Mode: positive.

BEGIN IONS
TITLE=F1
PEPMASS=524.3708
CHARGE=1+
86.0965 7 C5H12N+
104.1070 34 C5H14NO+
184.0734 42 C5H15NO4P+
506.3596 6 C26H53NO6P+ (loss of H2O)
524.3709 100 precursor
END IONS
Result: Ion formula C26H55NO7P+; adduct and structure open. Likely class: Glycerophospholipids. Estimated probability 1.00.

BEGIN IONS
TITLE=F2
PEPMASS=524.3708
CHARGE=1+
60.0808 19 C3H10N+
71.0730 7
86.0964 67 C5H12N+
104.1070 100 C5H14NO+
124.9999 38 C2H6O4P+
184.0735 98 C5H15NO4P+
506.3610 10 C26H53NO6P+ (loss of H2O)
524.3712 63 precursor
END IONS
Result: [M+H]+ of LPC 18:0, C26H54NO7P (rule-based lipid annotation).

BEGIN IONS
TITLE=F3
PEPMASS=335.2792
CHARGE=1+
57.0699 100 C4H9+
75.0441 62 C3H7O2+
149.0810 52 C6H13O4+
279.2164 45 C14H31O5+ (loss of C4H8)
335.2795 45 precursor
END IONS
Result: Ion C18H39O5+, likely [M+H]+ of C18H38O5; structure open. Estimated probability 0.94.
